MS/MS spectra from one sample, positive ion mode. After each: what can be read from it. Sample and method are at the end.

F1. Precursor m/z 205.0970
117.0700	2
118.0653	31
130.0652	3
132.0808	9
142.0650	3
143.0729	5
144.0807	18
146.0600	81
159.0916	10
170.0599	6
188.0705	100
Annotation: C11H12N2O2, seen as [M+H]+. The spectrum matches Tryptophan, NC(Cc1c[nH]c2ccccc12)C(=O)O (MSI level 2). The spectrum does not separate it from O=C(O)CNCc1c[nH]c2ccccc12. Belongs to Organoheterocyclic compounds / Indoles and derivatives. tR 0.9 min.
Peak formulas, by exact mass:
- 188.0705: C11H10NO2+ (NH3 lost)
- 170.0599: C11H8NO+ (H2O + NH3 lost)
- 159.0916: C10H11N2+ (CH2O2 lost)
- 146.0600: C9H8NO+ (C2H5NO lost)
- 144.0807: C10H10N+ (CH3NO2 lost)
- 142.0650: C10H8N+ (CH5NO2 lost)
- 132.0808: C9H10N+ (C2H3NO2 lost)
- 130.0652: C9H8N+ (C2H5NO2 lost)
- 118.0653: C8H8N+ (C3H5NO2 lost)
- 117.0700: C9H9+ (C2H4N2O2 lost)

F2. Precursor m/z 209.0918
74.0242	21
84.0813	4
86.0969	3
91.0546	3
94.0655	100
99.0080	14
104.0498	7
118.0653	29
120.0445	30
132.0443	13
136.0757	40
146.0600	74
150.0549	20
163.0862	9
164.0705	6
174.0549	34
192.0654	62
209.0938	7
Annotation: Kynurenine, C10H12N2O3, [M+H]+, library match (level 2). SMILES c1(N)ccccc1C(=O)CC(N)C(=O)O. Class: Organic oxygen compounds > Organooxygen compounds. tR 0.9 min.
Peak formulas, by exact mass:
- 209.0938: C10H13N2O3+ precursor
- 192.0654: C10H10NO3+ (NH3 lost)
- 174.0549: C10H8NO2+ (H2O + NH3 lost)
- 164.0705: C9H10NO2+ (CH3NO lost)
- 163.0862: C9H11N2O+ (CH2O2 lost)
- 150.0549: C8H8NO2+ (C2H5NO lost)
- 146.0600: C9H8NO+ (CH5NO2 lost)
- 136.0757: C8H10NO+ (piece *CC(=O)c1ccccc1N)
- 132.0443: C8H6NO+ (C2H7NO2 lost)
- 120.0445: C7H6NO+ (piece *C(=O)c1ccccc1N)
- 118.0653: C8H8N+ (C2H5NO3 lost)
- 104.0498: C7H6N+ (C3H7NO3 lost)
- 99.0080: C4H3O3+ (C6H10N2 lost)
- 94.0655: C6H8N+ (piece *c1ccccc1N)
- 74.0242: C2H4NO2+ (C8H9NO lost)

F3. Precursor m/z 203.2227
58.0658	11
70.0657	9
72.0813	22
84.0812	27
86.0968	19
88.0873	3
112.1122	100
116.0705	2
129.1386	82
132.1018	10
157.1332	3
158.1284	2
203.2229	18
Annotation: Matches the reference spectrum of Spermine. Formula C10H26N4, ion [M+H]+, structure NCCCNCCCCNCCCN. No standard was run, so an isomer is possible. tR 0.7 min.
Peak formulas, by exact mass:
- 203.2229: C10H27N4+ precursor
- 129.1386: C7H17N2+ (piece *CCCCNCCCN)
- 84.0812: C5H10N+ (C5H17N3 lost)
- 72.0813: C4H10N+ (C6H17N3 lost)
- 70.0657: C4H8N+ (C6H19N3 lost)
- 58.0658: C3H8N+ (C7H19N3 lost)

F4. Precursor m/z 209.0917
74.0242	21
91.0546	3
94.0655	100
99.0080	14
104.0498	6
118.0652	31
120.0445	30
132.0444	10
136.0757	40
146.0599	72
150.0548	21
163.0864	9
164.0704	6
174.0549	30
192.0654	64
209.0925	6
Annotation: Putatively Kynurenine (C10H12N2O3, [M+H]+): O=C(CC(N)C(=O)O)c1ccccc1N. tR 0.7 min.
Peak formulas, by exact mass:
- 209.0925: C10H13N2O3+ precursor
- 192.0654: C10H10NO3+ (NH3 lost)
- 174.0549: C10H8NO2+ (H2O + NH3 lost)
- 164.0704: C9H10NO2+ (CH3NO lost)
- 163.0864: C9H11N2O+ (CH2O2 lost)
- 150.0548: C8H8NO2+ (C2H5NO lost)
- 146.0599: C9H8NO+ (CH5NO2 lost)
- 136.0757: C8H10NO+ (piece *CC(=O)c1ccccc1N)
- 132.0444: C8H6NO+ (C2H7NO2 lost)
- 120.0445: C7H6NO+ (piece *C(=O)c1ccccc1N)
- 118.0652: C8H8N+ (C2H5NO3 lost)
- 104.0498: C7H6N+ (C3H7NO3 lost)
- 99.0080: C4H3O3+ (C6H10N2 lost)
- 94.0655: C6H8N+ (piece *c1ccccc1N)
- 74.0242: C2H4NO2+ (C8H9NO lost)

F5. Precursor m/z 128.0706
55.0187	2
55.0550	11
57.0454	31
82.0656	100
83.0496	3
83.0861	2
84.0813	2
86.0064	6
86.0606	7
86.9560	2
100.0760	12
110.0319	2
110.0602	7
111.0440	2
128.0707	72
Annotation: Composition C6H10NO2+; not identified further. Confidence 1.00. tR 1.0 min.
Peak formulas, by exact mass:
- 128.0707: C6H10NO2+ precursor
- 110.0602: C6H8NO+ (H2O lost)
- 100.0760: C5H10NO+ (CO lost)
- 86.0606: C4H8NO+ (C2H2O lost)
- 82.0656: C5H8N+ (CH2O2 lost)
- 55.0550: C4H7+ (C2H3NO2 lost)

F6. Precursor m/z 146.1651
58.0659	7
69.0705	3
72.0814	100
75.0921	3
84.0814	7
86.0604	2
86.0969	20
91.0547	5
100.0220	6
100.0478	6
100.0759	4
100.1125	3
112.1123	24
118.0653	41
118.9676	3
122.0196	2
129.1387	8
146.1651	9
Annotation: spermidine, NCCCCNCCCN; C7H19N3, [M+H]+. No standard was run. Confidence 0.98. tR 0.9 min.
Candidates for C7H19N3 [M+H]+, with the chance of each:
- spermidine, NCCCCNCCCN: 0.98
- other: 0.02
Peak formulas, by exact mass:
- 146.1651: C7H20N3+ precursor
- 129.1387: C7H17N2+ (NH3 lost)
- 86.0969: C5H12N+ (C2H8N2 lost)
- 72.0814: C4H10N+ (piece *CCCCN)
- 58.0659: C3H8N+ (C4H12N2 lost)

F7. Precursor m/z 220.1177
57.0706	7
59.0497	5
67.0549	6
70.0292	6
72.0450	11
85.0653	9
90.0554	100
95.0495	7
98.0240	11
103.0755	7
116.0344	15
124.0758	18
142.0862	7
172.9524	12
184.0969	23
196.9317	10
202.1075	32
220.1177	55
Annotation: Putatively pantothenic acid (C9H17NO5, [M+H]+): CC(C)(CO)C(O)C(=O)NCCC(=O)O. Class: Organooxygen compounds. tR 0.9 min.
Peak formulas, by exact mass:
- 220.1177: C9H18NO5+ precursor
- 202.1075: C9H16NO4+ (H2O lost)
- 184.0969: C9H14NO3+ (2 H2O lost)
- 142.0862: C7H12NO2+ (C2H6O3 lost)
- 124.0758: C7H10NO+ (C2H8O4 lost)
- 116.0344: C4H6NO3+ (piece *C(=O)NCCC(=O)O)
- 103.0755: C5H11O2+ (piece *C(O)C(C)(C)CO)
- 98.0240: C4H4NO2+ (C5H14O3 lost)
- 95.0495: C6H7O+ (C3H11NO4 lost)
- 90.0554: C3H8NO2+ (C6H10O3 lost)
- 85.0653: C5H9O+ (C4H9NO4 lost)
- 72.0450: C3H6NO+ (C6H12O4 lost)
- 70.0292: C3H4NO+ (C6H14O4 lost)
- 67.0549: C5H7+ (C4H11NO5 lost)
- 59.0497: C3H7O+ (C6H11NO4 lost)
- 57.0706: C4H9+ (C5H9NO5 lost)

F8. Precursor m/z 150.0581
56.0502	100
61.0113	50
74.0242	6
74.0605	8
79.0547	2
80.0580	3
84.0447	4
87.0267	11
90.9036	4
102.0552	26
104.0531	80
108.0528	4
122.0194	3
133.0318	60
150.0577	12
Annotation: [M+H]+, C5H11NO2S, CSCCC(N)C(=O)O, Methionine [level 2]. Belongs to Organic acids and derivatives > Carboxylic acids and derivatives. tR 0.6 min.
Peak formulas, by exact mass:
- 150.0577: C5H12NO2S+ precursor
- 133.0318: C5H9O2S+ (NH3 lost)
- 104.0531: C4H10NS+ (CH2O2 lost)
- 102.0552: C4H8NO2+ (CH4S lost)
- 87.0267: C4H7S+ (CH5NO2 lost)
- 84.0447: C4H6NO+ (CH6OS lost)
- 74.0605: C3H8NO+ (C2H4OS lost)
- 74.0242: C2H4NO2+ (C3H8S lost)
- 61.0113: C2H5S+ (C3H7NO2 lost)
- 56.0502: C3H6N+ (C2H6O2S lost)

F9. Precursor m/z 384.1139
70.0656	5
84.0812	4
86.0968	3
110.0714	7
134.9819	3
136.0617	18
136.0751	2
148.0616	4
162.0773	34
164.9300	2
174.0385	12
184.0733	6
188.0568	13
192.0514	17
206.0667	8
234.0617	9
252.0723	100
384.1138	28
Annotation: Level 2: S-N6-succinyladenosine | C14H17N5O8 | [M+H]+ | O=C(O)CC(Nc1ncnc2c1ncn2C1OC(CO)C(O)C1O)C(=O)O. tR 0.7 min.
Peak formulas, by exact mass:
- 384.1138: C14H18N5O8+ precursor
- 206.0667: C7H12NO6+ (C7H6N4O2 lost)

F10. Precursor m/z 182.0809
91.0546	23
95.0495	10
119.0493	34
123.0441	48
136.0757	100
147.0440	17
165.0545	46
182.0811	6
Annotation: C9H11NO3, seen as [M+H]+. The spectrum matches Tyrosine, NC(Cc1ccc(O)cc1)C(=O)O (MSI level 2). tR 0.6 min.
Peak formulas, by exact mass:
- 182.0811: C9H12NO3+ precursor
- 165.0545: C9H9O3+ (NH3 lost)
- 147.0440: C9H7O2+ (H2O + NH3 lost)
- 136.0757: C8H10NO+ (CH2O2 lost)
- 123.0441: C7H7O2+ (C2H5NO lost)
- 119.0493: C8H7O+ (CH5NO2 lost)
- 95.0495: C6H7O+ (C3H5NO2 lost)
- 91.0546: C7H7+ (C2H5NO3 lost)

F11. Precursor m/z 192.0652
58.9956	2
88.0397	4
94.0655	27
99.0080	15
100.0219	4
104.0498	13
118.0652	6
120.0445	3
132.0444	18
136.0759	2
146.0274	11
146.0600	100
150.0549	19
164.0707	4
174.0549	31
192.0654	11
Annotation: Ion C10H10NO3+, likely [M+H]+ of C10H9NO3; structure open. Confidence 0.87. tR 0.6 min.
Peak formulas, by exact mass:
- 192.0654: C10H10NO3+ precursor
- 174.0549: C10H8NO2+ (H2O lost)
- 150.0549: C8H8NO2+ (C2H2O lost)
- 146.0600: C9H8NO+ (CH2O2 lost)
- 132.0444: C8H6NO+ (C2H4O2 lost)
- 118.0652: C8H8N+ (C2H2O3 lost)
- 104.0498: C7H6N+ (C3H4O3 lost)
- 99.0080: C4H3O3+ (C6H7N lost)
- 94.0655: C6H8N+ (C4H2O3 lost)

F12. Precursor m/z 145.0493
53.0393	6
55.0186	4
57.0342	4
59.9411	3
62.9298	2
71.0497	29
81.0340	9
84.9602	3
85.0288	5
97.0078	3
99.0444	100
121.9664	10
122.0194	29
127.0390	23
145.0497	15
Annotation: Composition C6H9O4+; not identified further. Confidence 1.00. tR 0.6 min.
Peak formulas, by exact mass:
- 145.0497: C6H9O4+ precursor
- 127.0390: C6H7O3+ (H2O lost)
- 99.0444: C5H7O2+ (CH2O2 lost)
- 85.0288: C4H5O2+ (C2H4O2 lost)
- 81.0340: C5H5O+ (CH2O2 + H2O lost)
- 71.0497: C4H7O+ (C2H2O3 lost)
- 57.0342: C3H5O+ (C3H4O3 lost)
- 53.0393: C4H5+ (C2H4O4 lost)

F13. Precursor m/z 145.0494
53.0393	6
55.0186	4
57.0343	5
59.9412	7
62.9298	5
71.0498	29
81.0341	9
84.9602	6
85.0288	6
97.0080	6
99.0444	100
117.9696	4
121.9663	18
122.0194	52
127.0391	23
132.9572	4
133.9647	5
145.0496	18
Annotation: Composition C6H9O4+; not identified further. Confidence 1.00. tR 0.8 min.
Peak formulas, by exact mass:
- 145.0496: C6H9O4+ precursor
- 127.0391: C6H7O3+ (H2O lost)
- 99.0444: C5H7O2+ (CH2O2 lost)
- 85.0288: C4H5O2+ (C2H4O2 lost)
- 81.0341: C5H5O+ (CH2O2 + H2O lost)
- 71.0498: C4H7O+ (C2H2O3 lost)
- 57.0343: C3H5O+ (C3H4O3 lost)
- 55.0186: C3H3O+ (C3H6O3 lost)
- 53.0393: C4H5+ (C2H4O4 lost)

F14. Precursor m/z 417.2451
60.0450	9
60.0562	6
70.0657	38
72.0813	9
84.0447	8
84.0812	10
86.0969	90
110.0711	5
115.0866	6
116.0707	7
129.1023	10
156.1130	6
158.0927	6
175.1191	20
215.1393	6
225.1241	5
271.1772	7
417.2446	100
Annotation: Ion C17H33N6O6+, likely [M+H]+ of C17H32N6O6; structure open. Likely class: Polypeptides. Confidence 0.98. tR 0.9 min.
Peak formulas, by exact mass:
- 417.2446: C17H33N6O6+ precursor
- 271.1772: C12H23N4O3+ (C5H10N2O3 lost)
- 225.1241: C11H17N2O3+ (C6H16N4O3 lost)
- 215.1393: C10H19N2O3+
- 175.1191: C6H15N4O2+
- 158.0927: C6H12N3O2+
- 156.1130: C7H14N3O+
- 129.1023: C6H13N2O+
- 116.0707: C5H10NO2+
- 115.0866: C5H11N2O+
- 110.0711: C5H8N3+
- 86.0969: C5H12N+
- 84.0812: C5H10N+
- 84.0447: C4H6NO+
- 72.0813: C4H10N+
- 70.0657: C4H8N+
- 60.0450: C2H6NO+

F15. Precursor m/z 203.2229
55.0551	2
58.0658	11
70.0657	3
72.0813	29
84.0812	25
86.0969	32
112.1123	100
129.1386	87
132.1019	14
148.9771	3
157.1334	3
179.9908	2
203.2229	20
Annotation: [M+H]+ of Spermine (C10H26N4); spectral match. NCCCNCCCCNCCCN A positional isomer or stereoisomer could give the same spectrum. tR 0.8 min.
Peak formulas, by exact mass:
- 203.2229: C10H27N4+ precursor
- 129.1386: C7H17N2+ (piece *CCCCNCCCN)
- 84.0812: C5H10N+ (C5H17N3 lost)
- 72.0813: C4H10N+ (C6H17N3 lost)
- 70.0657: C4H8N+ (C6H19N3 lost)
- 58.0658: C3H8N+ (C7H19N3 lost)

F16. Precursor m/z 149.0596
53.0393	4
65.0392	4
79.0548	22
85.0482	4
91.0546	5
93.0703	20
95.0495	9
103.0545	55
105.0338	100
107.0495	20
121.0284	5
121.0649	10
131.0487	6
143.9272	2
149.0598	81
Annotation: Composition C9H9O2+; not identified further. Confidence 1.00. tR 0.7 min.
Candidates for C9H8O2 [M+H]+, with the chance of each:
- Vinyl benzoate, C=COC(=O)c1ccccc1: 0.23
- other: 0.77
Peak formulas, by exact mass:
- 149.0598: C9H9O2+ precursor
- 131.0487: C9H7O+ (H2O lost)
- 121.0649: C8H9O+ (CO lost)
- 121.0284: C7H5O2+ (C2H4 lost)
- 107.0495: C7H7O+ (C2H2O lost)
- 105.0338: C7H5O+ (C2H4O lost)
- 103.0545: C8H7+ (CH2O2 lost)
- 95.0495: C6H7O+ (C3H2O lost)
- 93.0703: C7H9+ (C2O2 lost)
- 91.0546: C7H7+ (C2H2O2 lost)
- 79.0548: C6H7+ (C3H2O2 lost)

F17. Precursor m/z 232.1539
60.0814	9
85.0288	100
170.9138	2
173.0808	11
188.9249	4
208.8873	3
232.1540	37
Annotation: Level 3: CAR 4:0 | C11H21NO4 | [M+H]+. Branching and the place of the chain on the backbone are not determined. tR 0.7 min.
Peak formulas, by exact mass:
- 232.1540: C11H22NO4+ precursor
- 173.0808: C8H13O4+ (C3H9N lost)
- 85.0288: C4H5O2+ (C7H17NO2 lost)
- 60.0814: C3H10N+ (C8H12O4 lost)

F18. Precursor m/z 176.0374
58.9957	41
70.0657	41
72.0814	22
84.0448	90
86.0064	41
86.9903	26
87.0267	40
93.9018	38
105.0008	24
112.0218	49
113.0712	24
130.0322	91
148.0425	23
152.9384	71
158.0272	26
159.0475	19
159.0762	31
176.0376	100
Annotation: Composition C6H10NO3S+; not identified further. Likely class: Carboxylic acids and derivatives. Confidence 0.99. tR 0.7 min.
Candidates, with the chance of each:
- 2-acetyl-1,3-thiazolidine-4-carboxylic acid, CC(=O)C1NC(C(=O)O)CS1 as [M+H]+: 0.13
- Lactoylcysteine, CC(O)C(=O)NC(CS)C(=O)O as [M+H-H2O]+: 0.03
- other: 0.84
Peak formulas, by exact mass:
- 176.0376: C6H10NO3S+ precursor
- 158.0272: C6H8NO2S+ (H2O lost)
- 148.0425: C5H10NO2S+ (CO lost)
- 130.0322: C5H8NOS+ (CH2O2 lost)
- 112.0218: C5H6NS+ (CH2O2 + H2O lost)
- 105.0008: C3H5O2S+ (C3H5NO lost)
- 87.0267: C4H7S+ (C2H3NO3 lost)
- 86.9903: C3H3OS+ (C3H7NO2 lost)
- 86.0064: C3H4NS+ (C3H6O3 lost)
- 84.0448: C4H6NO+ (C2H4O2S lost)
- 72.0814: C4H10N+ (C2O3S lost)
- 70.0657: C4H8N+ (C2H2O3S lost)
- 58.9957: C2H3S+ (C4H7NO3 lost)

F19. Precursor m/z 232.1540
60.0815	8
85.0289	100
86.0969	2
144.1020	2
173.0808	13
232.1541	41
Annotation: Lipid: CAR 4:0 (C11H21NO4, [M+H]+). tR 0.8 min.
Peak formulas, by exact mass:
- 232.1541: C11H22NO4+ precursor
- 173.0808: C8H13O4+ (C3H9N lost)
- 85.0289: C4H5O2+ (C7H17NO2 lost)
- 60.0815: C3H10N+ (C8H12O4 lost)

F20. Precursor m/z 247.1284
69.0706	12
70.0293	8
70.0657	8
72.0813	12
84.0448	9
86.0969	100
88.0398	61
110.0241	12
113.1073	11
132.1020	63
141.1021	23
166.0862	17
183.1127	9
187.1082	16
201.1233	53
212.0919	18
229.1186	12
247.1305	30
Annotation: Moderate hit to aspartylleucine, CC(C)CC(NC(=O)C(N)CC(=O)O)C(=O)O; C10H18N2O5 as [M+H]+. The formula is firmer than the structure. (Organic acids and derivatives > Carboxylic acids and derivatives). tR 0.8 min.
Peak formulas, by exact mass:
- 247.1305: C10H19N2O5+ precursor
- 229.1186: C10H17N2O4+ (H2O lost)
- 212.0919: C10H14NO4+ (H2O + NH3 lost)
- 201.1233: C9H17N2O3+ (CH2O2 lost)
- 187.1082: C8H15N2O3+ (C2H4O2 lost)
- 183.1127: C9H15N2O2+ (CH2O2 + H2O lost)
- 166.0862: C9H12NO2+ (CH7NO3 lost)
- 141.1021: C7H13N2O+ (C3H6O4 lost)
- 132.1020: C6H14NO2+ (C4H5NO3 lost)
- 113.1073: C6H13N2+ (C4H6O5 lost)
- 110.0241: C5H4NO2+ (C5H15NO3 lost)
- 88.0398: C3H6NO2+ (C7H13NO3 lost)
- 86.0969: C5H12N+ (C5H7NO5 lost)
- 84.0448: C4H6NO+ (C6H13NO4 lost)
- 72.0813: C4H10N+ (C6H9NO5 lost)
- 70.0657: C4H8N+ (C6H11NO5 lost)
- 70.0293: C3H4NO+ (C7H15NO4 lost)
- 69.0706: C5H9+ (C5H10N2O5 lost)

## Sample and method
Source: Golden Syrian hamster
Acquired on: Q Exactive Plus
Material: gut
Health: uninfected
Method: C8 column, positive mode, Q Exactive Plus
Treatment: antibiotics
Dataset: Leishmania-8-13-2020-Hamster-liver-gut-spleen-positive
